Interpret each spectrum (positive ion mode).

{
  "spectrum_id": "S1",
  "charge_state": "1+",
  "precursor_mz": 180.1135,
  "peakList": {"180.114": [100, "precursor"], "164.082": [8, "C8H10N3O+ (CH4 lost)"], "163.098": 7, "163.087": [11, "C9H11N2O+ (NH3 lost)"], "162.103": [9, "C9H12N3+ (H2O lost)"], "140.082": [7, "C6H10N3O+ (C3H4 lost)"], "139.124": 10, "139.098": 21, "139.087": [13, "C7H11N2O+ (C2H3N lost)"], "138.103": [38, "C7H12N3+ (C2H2O lost)"], "121.076": [15, "C7H9N2+ (C2H5NO lost)"], "116.972": 11, "97.076": [13, "C5H9N2+ (C4H5NO lost)"], "59.061": [11, "C2H7N2+ (C7H7NO lost)"]}
}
Composition C9H14N3O+; not identified further. Estimated probability 0.99. RT 7.7 min.

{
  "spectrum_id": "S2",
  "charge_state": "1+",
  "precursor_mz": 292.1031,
  "peakList": {"274.093": 4, "232.082": 4, "193.076": 4, "179.035": 4, "167.034": [16, "C8H7O4+ (C3H11NO4 lost)"], "160.061": [100, "C6H10NO4+ (C5H8O4 lost)"], "151.039": 4, "132.066": [70, "C5H10NO3+ (C6H8O5 lost)"], "122.032": 4, "121.029": [29, "C7H5O2+ (C4H13NO6 lost)"], "114.056": 4, "112.039": 3, "88.040": [5, "C3H6NO2+"], "60.045": [4, "C2H6NO+"]}
}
Composition C11H18NO8+; not identified further. Estimated probability 0.99. RT 8.5 min.

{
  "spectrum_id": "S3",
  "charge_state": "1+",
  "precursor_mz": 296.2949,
  "peakList": {"296.295": [100, "precursor"], "255.288": 7, "254.285": [38, "C17H36N+ (C2H2O lost)"], "125.133": [7, "C9H17+ (C10H21NO lost)"], "111.117": [22, "C8H15+ (C11H23NO lost)"], "97.101": [32, "C7H13+ (C12H25NO lost)"], "90.977": 4, "85.101": [15, "C6H13+"], "83.086": [43, "C6H11+"], "71.086": [18, "C5H11+"], "69.070": [41, "C5H9+"], "60.045": [30, "C2H6NO+"], "57.070": [22, "C4H9+"], "55.055": [13, "C4H7+"]}
}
Composition C19H38NO+; not identified further. Estimated probability 1.00. RT 7.7 min.

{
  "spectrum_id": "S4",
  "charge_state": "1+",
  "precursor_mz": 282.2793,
  "peakList": {"282.279": [100, "precursor"], "241.272": 6, "240.269": [38, "C16H34N+ (C2H2O lost)"], "139.149": [3, "C10H19+ (C8H17NO lost)"], "125.133": [6, "C9H17+ (C9H19NO lost)"], "111.117": [13, "C8H15+ (C10H21NO lost)"], "97.101": [25, "C7H13+ (C11H23NO lost)"], "85.101": [9, "C6H13+ (C12H23NO lost)"], "83.086": [33, "C6H11+ (C12H25NO lost)"], "71.086": [13, "C5H11+"], "69.070": [31, "C5H9+"], "60.045": [22, "C2H6NO+"], "57.070": [17, "C4H9+"], "55.055": [11, "C4H7+"]}
}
Composition C18H36NO+; not identified further. May be an in-source fragment. Estimated probability 1.00. RT 7.7 min.

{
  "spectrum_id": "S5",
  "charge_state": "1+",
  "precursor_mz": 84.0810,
  "peakList": {"84.081": [55, "precursor"], "71.952": 12, "56.965": 24, "56.050": [100, "C3H6N+ (C2H4 lost)"], "53.003": 7}
}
Composition C5H10N+; not identified further. Estimated probability 1.00. RT 8.0 min.

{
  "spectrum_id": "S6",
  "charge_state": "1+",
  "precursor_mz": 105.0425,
  "peakList": {"105.045": 23, "88.076": 3, "87.055": 10, "64.016": [100, "C2H3NNa+ (C2H3N lost)"], "60.081": 20, "60.045": 8, "58.066": 15}
}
Composition C4H6N2Na+; not identified further. This ion alone may not settle the call. Estimated probability 0.98. RT 7.7 min.

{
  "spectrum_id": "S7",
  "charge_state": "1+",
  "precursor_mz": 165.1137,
  "peakList": {"149.082": [20, "C7H9N4+ (CH4 lost)"], "149.072": 4, "148.087": [7, "C8H10N3+ (NH3 lost)"], "126.086": 5, "126.078": 3, "126.067": 4, "125.108": [6, "C7H13N2+ (CN2 lost)"], "125.083": [100, "C5H9N4+ (C3H4 lost)"], "124.087": [42, "C6H10N3+ (C2H3N lost)"], "109.076": 3, "83.061": [6, "C4H7N2+ (C4H6N2 lost)"], "67.029": [6, "C3H3N2+ (C5H10N2 lost)"], "59.061": [5, "C2H7N2+ (C6H6N2 lost)"]}
}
Composition C8H13N4+; not identified further. Estimated probability 1.00. RT 7.7 min.

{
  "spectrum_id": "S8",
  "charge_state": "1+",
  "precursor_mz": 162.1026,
  "peakList": {"162.103": [100, "precursor"], "147.080": [1, "C8H9N3+•"], "146.097": 1, "146.072": [2, "C8H8N3+ (CH4 lost)"], "145.076": [2, "C9H9N2+ (NH3 lost)"], "140.082": 4, "136.087": [4, "C7H10N3+ (C2H2 lost)"], "135.092": [3, "C8H11N2+ (HCN lost)"], "123.079": [4, "C6H9N3+•"], "122.084": [3, "C7H10N2+•"], "122.072": [10, "C6H8N3+ (C3H4 lost)"], "121.076": [5, "C7H9N2+ (C2H3N lost)"], "95.061": [1, "C5H7N2+ (C4H5N lost)"], "94.065": [2, "C6H8N+ (C3H4N2 lost)"]}
}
Composition C9H12N3+; not identified further. Estimated probability 1.00. RT 7.7 min.

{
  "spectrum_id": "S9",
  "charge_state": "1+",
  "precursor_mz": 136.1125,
  "peakList": {"136.113": [40, "precursor"], "131.974": 5, "118.065": 7, "117.960": 6, "113.964": 5, "109.065": 14, "96.045": 5, "95.086": [6, "C7H11+ (C2H3N lost)"], "94.012": 6, "92.058": 8, "91.054": [100, "C7H7+ (C2H7N lost)"], "90.948": 5, "81.070": [6, "C6H9+ (C3H5N lost)"], "67.055": [4, "C5H7+ (C4H7N lost)"]}
}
Composition C9H14N+; not identified further. Estimated probability 0.93. RT 8.2 min.

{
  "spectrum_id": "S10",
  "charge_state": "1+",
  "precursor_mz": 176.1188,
  "peakList": {"176.119": [100, "precursor"], "160.087": [5, "C9H10N3+ (CH4 lost)"], "159.092": [5, "C10H11N2+ (NH3 lost)"], "159.067": 5, "150.103": [4, "C8H12N3+ (C2H2 lost)"], "137.095": [7, "C7H11N3+•"], "136.100": [5, "C8H12N2+•"], "136.088": [14, "C7H10N3+ (C3H4 lost)"], "135.092": [12, "C8H11N2+ (C2H3N lost)"], "135.067": 4, "134.072": [3, "C7H8N3+ (C3H6 lost)"], "118.065": [3, "C8H8N+ (C2H6N2 lost)"], "107.967": 5, "95.060": [4, "C5H7N2+ (C5H7N lost)"]}
}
Composition C10H14N3+; not identified further. Estimated probability 0.92. RT 7.7 min.

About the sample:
Organism or sample type: Mus musculus
Acquired on: Q Exactive
Sample: material: blood plasma; time: 10 weeks
Dataset: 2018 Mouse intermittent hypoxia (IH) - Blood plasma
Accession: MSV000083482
